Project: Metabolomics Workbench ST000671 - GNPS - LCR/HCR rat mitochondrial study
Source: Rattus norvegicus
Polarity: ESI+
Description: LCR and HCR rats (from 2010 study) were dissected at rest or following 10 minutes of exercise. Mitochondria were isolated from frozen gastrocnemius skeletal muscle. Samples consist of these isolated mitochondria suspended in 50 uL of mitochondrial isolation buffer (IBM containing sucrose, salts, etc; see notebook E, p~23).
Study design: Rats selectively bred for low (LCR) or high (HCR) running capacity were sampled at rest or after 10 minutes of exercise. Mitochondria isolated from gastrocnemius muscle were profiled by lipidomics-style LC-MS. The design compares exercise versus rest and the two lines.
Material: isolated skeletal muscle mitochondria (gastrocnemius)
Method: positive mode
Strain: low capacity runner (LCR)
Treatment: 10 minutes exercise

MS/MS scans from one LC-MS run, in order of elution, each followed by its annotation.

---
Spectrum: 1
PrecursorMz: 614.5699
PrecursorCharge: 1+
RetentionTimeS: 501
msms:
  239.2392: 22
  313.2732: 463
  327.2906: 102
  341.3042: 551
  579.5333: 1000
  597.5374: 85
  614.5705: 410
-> DG 16:0_18:0, C37H72O5, [M+NH4]+; diacylglycerol by its class-specific fragments. The spectrum gives chain length, not branching or attachment site.
Peak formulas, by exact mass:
313.2732 C19H37O3+
327.2906 C20H39O3+
341.3042 C21H41O3+
579.5333 C37H71O4+
614.5705 precursor

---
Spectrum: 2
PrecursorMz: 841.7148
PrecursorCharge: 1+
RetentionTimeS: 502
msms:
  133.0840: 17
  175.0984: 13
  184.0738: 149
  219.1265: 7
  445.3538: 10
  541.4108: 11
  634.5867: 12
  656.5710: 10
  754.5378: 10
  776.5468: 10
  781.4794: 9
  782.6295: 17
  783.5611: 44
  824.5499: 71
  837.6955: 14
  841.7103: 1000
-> Lipid: SM 44:2;O2 (C49H97N2O6P, [M+H]+). Only the total of carbons and double bonds is known.
Peak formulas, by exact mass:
184.0738 C5H15NO4P+
541.4108 C30H58N2O4P+
634.5867 C37H81NO4P+
841.7103 precursor

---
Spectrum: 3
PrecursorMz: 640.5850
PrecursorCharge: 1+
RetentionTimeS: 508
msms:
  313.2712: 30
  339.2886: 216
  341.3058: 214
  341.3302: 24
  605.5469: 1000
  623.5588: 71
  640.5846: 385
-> diacylglycerol; DG 18:0_18:1; C39H74O5; [M+NH4]+.
Peak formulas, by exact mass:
339.2886 C21H39O3+
341.3058 C21H41O3+
605.5469 C39H73O4+
623.5588 C39H75O5+
640.5846 precursor

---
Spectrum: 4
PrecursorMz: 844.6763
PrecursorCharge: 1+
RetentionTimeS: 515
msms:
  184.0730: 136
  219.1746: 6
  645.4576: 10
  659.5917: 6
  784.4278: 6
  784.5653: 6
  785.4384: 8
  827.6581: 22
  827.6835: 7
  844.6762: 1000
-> Fragments are those of a phosphatidylcholine. Mass fits PC 40:1, C48H94NO8P, as [M+H]+.
Peak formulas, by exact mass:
184.0730 C5H15NO4P+
219.1746 C15H23O+
844.6762 precursor

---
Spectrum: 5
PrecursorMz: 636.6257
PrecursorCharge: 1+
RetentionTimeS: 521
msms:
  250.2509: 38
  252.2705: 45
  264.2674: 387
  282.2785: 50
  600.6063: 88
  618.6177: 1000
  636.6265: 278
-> Cer 18:1;O2/23:0, C41H81NO3, [M+H]+; ceramide by its class-specific fragments.
Peak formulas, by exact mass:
264.2674 C18H34N+
282.2785 C18H36NO+
600.6063 C41H78NO+
618.6177 C41H80NO2+
636.6265 precursor

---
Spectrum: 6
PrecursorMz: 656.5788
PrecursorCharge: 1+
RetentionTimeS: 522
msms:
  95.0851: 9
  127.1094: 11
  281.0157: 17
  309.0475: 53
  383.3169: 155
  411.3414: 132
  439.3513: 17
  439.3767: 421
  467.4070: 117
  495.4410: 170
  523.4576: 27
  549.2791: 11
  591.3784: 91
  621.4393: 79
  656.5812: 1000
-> Level 3: TG 36:0 | C39H74O6 | [M+NH4]+.
Peak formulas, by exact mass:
383.3169 C23H43O4+
439.3767 C27H51O4+
467.4070 C29H55O4+
495.4410 C31H59O4+
656.5812 precursor

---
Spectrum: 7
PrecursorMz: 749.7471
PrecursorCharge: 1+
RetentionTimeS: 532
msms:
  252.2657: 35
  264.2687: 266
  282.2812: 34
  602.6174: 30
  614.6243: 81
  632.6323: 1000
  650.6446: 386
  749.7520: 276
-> Lipid Cer 48:2;O2 (C48H93NO3, [M+NH4]+); chains and positions are not fixed.
Peak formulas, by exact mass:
264.2687 C18H34N+
632.6323 C42H82NO2+
650.6446 C42H84NO3+
749.7520 precursor

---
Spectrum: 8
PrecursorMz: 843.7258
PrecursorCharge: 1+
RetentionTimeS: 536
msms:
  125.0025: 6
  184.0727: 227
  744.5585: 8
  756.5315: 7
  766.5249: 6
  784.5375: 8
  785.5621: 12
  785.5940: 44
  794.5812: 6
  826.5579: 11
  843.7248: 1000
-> Level 3: SM 44:1;O2 | C49H99N2O6P | [M+H]+.
Peak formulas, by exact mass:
184.0727 C5H15NO4P+
843.7248 precursor

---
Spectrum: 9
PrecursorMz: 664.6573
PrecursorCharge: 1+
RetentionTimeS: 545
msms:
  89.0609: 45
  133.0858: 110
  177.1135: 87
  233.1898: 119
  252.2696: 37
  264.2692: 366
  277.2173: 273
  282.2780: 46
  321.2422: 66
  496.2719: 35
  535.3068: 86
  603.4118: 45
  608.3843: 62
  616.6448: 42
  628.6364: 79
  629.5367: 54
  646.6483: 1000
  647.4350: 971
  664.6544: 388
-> Fragments are those of a ceramide. Mass fits Cer 18:1;O2/25:0, C43H85NO3, as [M+H]+.
Peak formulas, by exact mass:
233.1898 C16H25O+
264.2692 C18H34N+
277.2173 C18H29O2+
282.2780 C18H36NO+
628.6364 C43H82NO+
646.6483 C43H84NO2+
664.6544 precursor

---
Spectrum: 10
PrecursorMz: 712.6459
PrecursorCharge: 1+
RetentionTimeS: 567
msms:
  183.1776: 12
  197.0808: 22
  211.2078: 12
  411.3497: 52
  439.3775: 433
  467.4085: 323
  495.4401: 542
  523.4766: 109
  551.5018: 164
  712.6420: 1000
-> Level 3: TG 40:0 | C43H82O6 | [M+NH4]+.
Peak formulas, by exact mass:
197.0808 C10H13O4+
439.3775 C27H51O4+
467.4085 C29H55O4+
495.4401 C31H59O4+
551.5018 C35H67O4+
712.6420 precursor

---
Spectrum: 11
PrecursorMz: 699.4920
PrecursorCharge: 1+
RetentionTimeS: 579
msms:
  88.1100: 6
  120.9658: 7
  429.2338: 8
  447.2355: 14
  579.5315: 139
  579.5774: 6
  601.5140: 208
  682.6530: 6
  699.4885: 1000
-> Ion C37H73NaO8P+, likely [M+Na]+ of C37H73O8P; structure open. Class: Glycerophospholipids.
Peak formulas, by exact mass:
579.5315 C35H72NaO4+
601.5140 C37H70NaO4+
699.4885 precursor

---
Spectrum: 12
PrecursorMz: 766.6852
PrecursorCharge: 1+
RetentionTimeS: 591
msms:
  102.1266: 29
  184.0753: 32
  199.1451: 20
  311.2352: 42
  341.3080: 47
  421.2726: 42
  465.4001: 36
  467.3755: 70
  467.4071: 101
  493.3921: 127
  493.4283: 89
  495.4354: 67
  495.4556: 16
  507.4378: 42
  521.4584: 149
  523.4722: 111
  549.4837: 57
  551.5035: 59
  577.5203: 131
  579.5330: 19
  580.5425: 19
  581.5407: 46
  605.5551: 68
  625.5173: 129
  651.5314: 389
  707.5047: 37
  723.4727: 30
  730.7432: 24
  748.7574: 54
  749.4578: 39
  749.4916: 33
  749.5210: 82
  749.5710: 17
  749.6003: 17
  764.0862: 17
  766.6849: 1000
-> [M+NH4]+ of TG 44:1, C47H88O6 (rule-based lipid annotation).
Peak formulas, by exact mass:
311.2352 C22H31O+
341.3080 C24H39N+•
467.3755 C28H51O5+
467.4071 C29H55O4+
493.4283 C31H57O4+
507.4378 C32H59O4+
521.4584 C33H61O4+
523.4722 C33H63O4+
551.5035 C35H67O4+
577.5203 C37H69O4+
579.5330 C37H71O4+
766.6849 precursor

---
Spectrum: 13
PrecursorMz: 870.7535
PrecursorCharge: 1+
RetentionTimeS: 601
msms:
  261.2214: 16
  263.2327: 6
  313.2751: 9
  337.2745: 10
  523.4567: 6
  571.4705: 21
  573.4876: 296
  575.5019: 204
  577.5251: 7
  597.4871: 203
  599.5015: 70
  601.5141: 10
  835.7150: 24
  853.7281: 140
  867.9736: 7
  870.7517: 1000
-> Lipid: TG 52:5 (C55H96O6, [M+NH4]+).
Peak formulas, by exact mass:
261.2214 C18H29O+
571.4705 C37H63O4+
573.4876 C37H65O4+
575.5019 C37H67O4+
597.4871 C39H65O4+
599.5015 C39H67O4+
835.7150 C55H95O5+
853.7281 C55H97O6+
870.7517 precursor

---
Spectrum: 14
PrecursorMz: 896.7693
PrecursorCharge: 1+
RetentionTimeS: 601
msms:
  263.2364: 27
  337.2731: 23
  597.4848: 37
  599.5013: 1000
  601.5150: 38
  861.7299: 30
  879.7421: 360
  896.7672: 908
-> Level 3: TG 54:6 | C57H98O6 | [M+NH4]+. Only the total of carbons and double bonds is known.
Peak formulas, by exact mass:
599.5013 C39H67O4+
879.7421 C57H99O6+
896.7672 precursor

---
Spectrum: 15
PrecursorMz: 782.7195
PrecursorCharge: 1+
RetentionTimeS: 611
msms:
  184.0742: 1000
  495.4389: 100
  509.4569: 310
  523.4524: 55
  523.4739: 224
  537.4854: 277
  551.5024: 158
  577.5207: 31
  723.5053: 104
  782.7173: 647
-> [M+NH4]+ of TG 45:0, C48H92O6 (rule-based lipid annotation). Sum composition; the individual chains are not resolved.
Peak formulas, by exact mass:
495.4389 C31H59O4+
509.4569 C32H61O4+
523.4739 C33H63O4+
537.4854 C34H65O4+
551.5024 C35H67O4+
782.7173 precursor

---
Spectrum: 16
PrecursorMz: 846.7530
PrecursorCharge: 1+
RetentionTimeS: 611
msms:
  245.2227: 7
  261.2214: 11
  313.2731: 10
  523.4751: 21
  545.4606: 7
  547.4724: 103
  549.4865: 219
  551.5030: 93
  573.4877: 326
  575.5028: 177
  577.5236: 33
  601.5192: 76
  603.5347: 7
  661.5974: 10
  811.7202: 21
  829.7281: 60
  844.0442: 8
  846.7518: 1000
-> [M+NH4]+ of TG 50:3, C53H96O6 (rule-based lipid annotation).
Peak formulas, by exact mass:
523.4751 C33H63O4+
547.4724 C35H63O4+
549.4865 C35H65O4+
551.5030 C35H67O4+
573.4877 C37H65O4+
575.5028 C37H67O4+
601.5192 C39H69O4+
811.7202 C53H95O5+
829.7281 C53H97O6+
846.7518 precursor

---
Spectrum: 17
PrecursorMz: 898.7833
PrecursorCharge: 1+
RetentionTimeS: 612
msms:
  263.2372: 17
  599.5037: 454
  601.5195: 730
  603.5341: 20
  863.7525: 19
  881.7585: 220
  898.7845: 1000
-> triacylglycerol; TG 54:5; C57H100O6; [M+NH4]+. Only the total of carbons and double bonds is known.
Peak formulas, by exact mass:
599.5037 C39H67O4+
601.5195 C39H69O4+
881.7585 C57H101O6+
898.7845 precursor

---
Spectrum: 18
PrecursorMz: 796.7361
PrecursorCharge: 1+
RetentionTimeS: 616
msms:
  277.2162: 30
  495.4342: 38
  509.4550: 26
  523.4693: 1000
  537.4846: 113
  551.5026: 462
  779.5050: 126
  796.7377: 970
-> Level 3: TG 46:0 | C49H94O6 | [M+NH4]+.
Peak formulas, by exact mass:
523.4693 C33H63O4+
537.4846 C34H65O4+
551.5026 C35H67O4+
796.7377 precursor
